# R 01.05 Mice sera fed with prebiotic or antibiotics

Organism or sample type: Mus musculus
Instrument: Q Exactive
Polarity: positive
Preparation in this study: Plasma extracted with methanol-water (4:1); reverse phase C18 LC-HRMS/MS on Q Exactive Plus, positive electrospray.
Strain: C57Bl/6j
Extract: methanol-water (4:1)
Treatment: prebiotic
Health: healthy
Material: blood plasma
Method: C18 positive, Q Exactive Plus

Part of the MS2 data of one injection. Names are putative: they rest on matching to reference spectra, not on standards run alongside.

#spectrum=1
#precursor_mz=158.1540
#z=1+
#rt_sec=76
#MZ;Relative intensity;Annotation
53.0394;592;C4H5+ loss of C5H15NO
57.0707;442;C4H9+ loss of C5H11NO
58.0660;6440;C3H8N+ loss of C6H12O
78.9977;410;
85.0652;379;C5H9O+ loss of C4H11N
88.0399;418;
97.0081;1680;
102.0917;356;C5H12NO+ loss of C4H8
106.9923;1328;
123.1170;514;C9H15+ loss of H2O + NH3
125.0027;2266;
129.0656;889;
141.0182;409;
158.1539;10000;C9H20NO+ precursor
//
Composition C9H20NO+; not identified further. Likely class: Piperidines. Estimated probability 0.94.
Ranked candidates for C9H19NO [M+H]+: 0.44 2,2,6,6-Tetramethyl-4-piperidinol, CC1(C)CC(O)CC(C)(C)N1; 0.56 not listed

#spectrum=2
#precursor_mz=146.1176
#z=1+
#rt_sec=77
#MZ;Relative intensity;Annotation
68.9978;1866;
72.0816;731;C4H10N+ loss of C3H6O2
84.0449;2927;C4H6NO+ loss of C3H10O
84.0814;2078;C5H10N+ loss of C2H6O2
87.0081;704;
87.0445;850;C4H7O2+ loss of C3H9N
100.0479;888;
100.0762;699;C5H10NO+ loss of C2H6O
100.1125;10000;C6H14N+ loss of CH2O2
118.0656;1398;
118.0869;875;C5H12NO2+ loss of C2H4
129.0187;1741;
130.0503;1484;
146.1177;4565;C7H16NO2+ precursor
//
Composition C7H16NO2+; not identified further. Likely class: Carboxylic acids and derivatives. Estimated probability 1.00.

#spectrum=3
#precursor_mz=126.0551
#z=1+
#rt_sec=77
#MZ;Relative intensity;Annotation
53.0393;1300;C4H5+ loss of C2H3NO2
55.0186;1193;C3H3O+ loss of C3H5NO
56.9656;360;
70.0657;360;C4H8N+ loss of C2O2
71.0499;465;C4H7O+ loss of C2HNO
80.0499;1592;C5H6N+ loss of CH2O2
81.0341;699;C5H5O+ loss of CH3NO
84.9604;1881;
98.0606;420;C5H8NO+ loss of CO
102.9708;491;
108.0116;527;
108.0448;8389;C6H6NO+ loss of H2O
109.0292;401;C6H5O2+ loss of NH3
126.0551;10000;C6H8NO2+ precursor
//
C6H8NO2+; most likely C6H7NO2 as [M+H]+. No structure assigned. Likely class: Phenols. Estimated probability 0.93.
Ranked candidates for C6H7NO2 [M+H]+: 0.07 4-aminobenzene-1,3-diol, Nc1ccc(O)cc1O; 0.07 4-Aminocatechol, Nc1ccc(O)c(O)c1; 0.07 3-aminobenzene-1,2-diol, Nc1cccc(O)c1O; 0.05 2-aminobenzene-1,3-diol, Nc1c(O)cccc1O; 0.04 aminohydroquinone, Nc1cc(O)ccc1O; 0.70 not listed

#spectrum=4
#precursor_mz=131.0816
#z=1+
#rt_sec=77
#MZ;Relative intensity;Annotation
56.0504;10000;C3H6N+ loss of C2H5NO2
57.0343;1121;C3H5O+ loss of C2H6N2O
58.0659;4836;C3H8N+ loss of C2H3NO2
72.0689;3330;
75.0271;1230;
85.0291;4375;C4H5O2+ loss of CH6N2
85.0768;3552;C4H9N2+ loss of CH2O2
86.0605;1241;C4H8NO+ loss of CH3NO
88.0401;1997;C3H6NO2+ loss of C2H5N
90.0557;3101;C3H8NO2+ loss of C2H3N
93.0371;1814;
102.0554;7881;C4H8NO2+ loss of CH3N
114.0552;1171;C5H8NO2+ loss of NH3
131.0815;9941;C5H11N2O2+ precursor
//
Composition C5H11N2O2+; not identified further. Likely class: Carboxylic acids and derivatives. Estimated probability 0.97.

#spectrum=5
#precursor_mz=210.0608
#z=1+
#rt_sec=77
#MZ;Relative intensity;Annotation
61.0199;202;
68.9980;953;C3HO2+ loss of C3H11NO5
69.0018;248;
87.0083;405;C3H3O3+ loss of C3H9NO4
111.0081;677;C5H3O3+ loss of CH9NO4
115.0028;238;C4H3O4+ loss of C2H9NO3
129.0184;10000;C5H5O4+ loss of CH7NO3
139.0027;2800;
147.0287;4658;C5H7O5+ loss of CH5NO2
157.0132;4075;C6H5O5+ loss of 2 H2O + NH3
175.0237;2430;C6H7O6+ loss of H2O + NH3
193.0343;524;C6H9O7+ loss of NH3
//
Citric acid, C6H8O7, [M+NH4]+, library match (level 2). SMILES O=C(O)CC(O)(CC(=O)O)C(=O)O. Class: Carboxylic acids and derivatives.

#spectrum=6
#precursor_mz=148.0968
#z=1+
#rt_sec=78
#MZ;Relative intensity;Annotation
56.0503;8530;C3H6N+ loss of C3H8O3
58.0660;10000;C3H8N+ loss of C3H6O3
59.0499;834;C3H7O+ loss of C3H7NO2
74.0242;2612;C2H4NO2+ loss of C4H10O
74.0607;3809;C3H8NO+ loss of C3H6O2
84.0451;1171;C4H6NO+ loss of C2H8O2
88.1168;655;
102.0554;4875;C4H8NO2+ loss of C2H6O
102.0918;5073;C5H12NO+ loss of CH2O2
148.0968;1661;C6H14NO3+ precursor
//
Composition C6H14NO3+; not identified further. Likely class: Carboxylic acids and derivatives. Estimated probability 1.00.

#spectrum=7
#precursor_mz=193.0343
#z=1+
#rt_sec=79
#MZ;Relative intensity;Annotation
61.0291;267;
68.9978;4026;C3HO2+ loss of C3H8O5
87.0083;767;C3H3O3+ loss of C3H6O4
111.0080;2642;C5H3O3+ loss of CH6O4
115.0029;356;C4H3O4+ loss of C2H6O3
129.0184;10000;C5H5O4+ loss of CH2O2 + H2O
139.0026;3940;
147.0291;735;C5H7O5+ loss of CH2O2
157.0133;2993;C6H5O5+ loss of 2 H2O
165.8061;213;
//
Citric acid, C6H8O7, [M+H]+, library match (level 2). SMILES O=C(O)CC(O)(CC(=O)O)C(=O)O. Class: Organic acids and derivatives > Carboxylic acids and derivatives.

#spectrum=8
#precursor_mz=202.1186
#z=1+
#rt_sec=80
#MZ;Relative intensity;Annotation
70.0659;10000;C4H8N+ loss of C4H8N2O3
71.0499;2612;
71.0611;5654;C3H7N2+ loss of C5H9NO3
88.0763;1190;
88.0874;790;C3H10N3+ loss of C5H6O3
130.0083;311;
133.0073;400;
140.1189;517;C7H14N3+ loss of CH2O3
148.0184;409;
158.1288;731;C7H16N3O+ loss of CO2
161.0026;942;
174.1239;216;C7H16N3O2+ loss of CO
179.0132;430;
202.1187;5669;C8H16N3O3+ precursor
//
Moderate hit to 2-Oxo-5-(3,3-dimethylguanidine-1-yl)pentanoic acid, CN(C)C(=N)NCCCC(=O)C(=O)O; C8H15N3O3 as [M+H]+. The formula is firmer than the structure.

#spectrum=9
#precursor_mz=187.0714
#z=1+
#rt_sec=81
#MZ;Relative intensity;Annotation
56.0503;1632;C3H6N+ loss of C4H5NO4
81.0705;253;C6H9+ loss of CH2N2O4
85.0767;2328;C4H9N2+ loss of C3H2O4
88.0222;403;
97.0765;387;C5H9N2+ loss of C2H2O4
102.0554;427;C4H8NO2+ loss of C3H3NO2
113.0713;5322;C5H9N2O+ loss of C2H2O3
118.9675;334;
130.0500;505;C5H8NO3+ loss of C2H3NO
131.0817;643;C5H11N2O2+ loss of C2O2
141.0658;1180;C6H9N2O2+ loss of CH2O2
142.0735;397;
169.0605;322;C7H9N2O3+ loss of H2O
187.0714;10000;C7H11N2O4+ precursor
//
C7H11N2O4+; most likely C7H10N2O4 as [M+H]+. No structure assigned. Likely class: Carboxylic acids and derivatives. Estimated probability 0.91.
Ranked candidates for C7H10N2O4 [M+H]+: 0.21 2-(4-methyl-2,3-dioxopiperazin-1-yl)acetic acid, CN1CCN(CC(=O)O)C(=O)C1=O; 0.04 2-(4-methyl-2,5-dioxopiperazin-1-yl)acetic acid, CN1CC(=O)N(CC(=O)O)CC1=O; 0.75 not listed

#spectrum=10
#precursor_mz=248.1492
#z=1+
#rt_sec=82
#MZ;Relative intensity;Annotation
60.0816;1681;C3H10N+ loss of C8H12O5
85.0290;10000;C4H5O2+ loss of C7H17NO3
87.0447;298;
103.0394;955;C4H7O3+ loss of C7H15NO2
144.1021;208;C7H14NO2+ loss of C4H8O3
189.0757;568;C8H13O5+ loss of C3H9N
248.1493;4724;C11H22NO5+ precursor
//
CAR 4:0;O, C11H21NO5, [M+H]+ (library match). Compound class: acylcarnitine.

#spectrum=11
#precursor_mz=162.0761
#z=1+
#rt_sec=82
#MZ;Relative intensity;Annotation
56.0503;4780;C3H6N+ loss of C3H6O4
57.0343;587;C3H5O+ loss of C3H7NO3
60.0816;2864;C3H10N+ loss of C3H2O4
74.0608;10000;C3H8NO+ loss of C3H4O3
84.9603;1530;
85.0291;842;C4H5O2+ loss of C2H7NO2
98.0605;816;C5H8NO+ loss of CH2O2 + H2O
102.0554;3901;C4H8NO2+ loss of C2H4O2
102.0918;704;
103.0394;1614;C4H7O3+ loss of C2H5NO
116.0710;785;C5H10NO2+ loss of CH2O2
120.0658;6450;C4H10NO3+ loss of C2H2O
139.0292;956;
144.0655;775;C6H10NO3+ loss of H2O
//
C6H12NO4+; most likely C6H11NO4 as [M+H]+. No structure assigned. Likely class: Carboxylic acids and derivatives. Estimated probability 0.99.
Ranked candidates for C6H11NO4 [M+H]+: 0.16 N-acetyl-threonine, CC(=O)NC(C(=O)O)C(C)O; 0.84 not listed

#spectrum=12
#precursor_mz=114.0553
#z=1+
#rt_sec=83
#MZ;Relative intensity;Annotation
55.0187;4143;C3H3O+ loss of C2H5NO
59.0499;577;C3H7O+ loss of C2HNO
60.0452;1974;C2H6NO+ loss of C3H2O
68.0502;2710;C4H6N+ loss of CH2O2
69.0706;1333;
72.0451;10000;C3H6NO+ loss of C2H2O
72.9378;5283;
79.0550;627;
86.0606;1337;C4H8NO+ loss of CO
86.0717;775;
90.9480;2286;
104.0824;484;
108.9587;672;
114.0552;4514;C5H8NO2+ precursor
//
Composition C5H8NO2+; not identified further. May be an in-source fragment. Estimated probability 1.00.
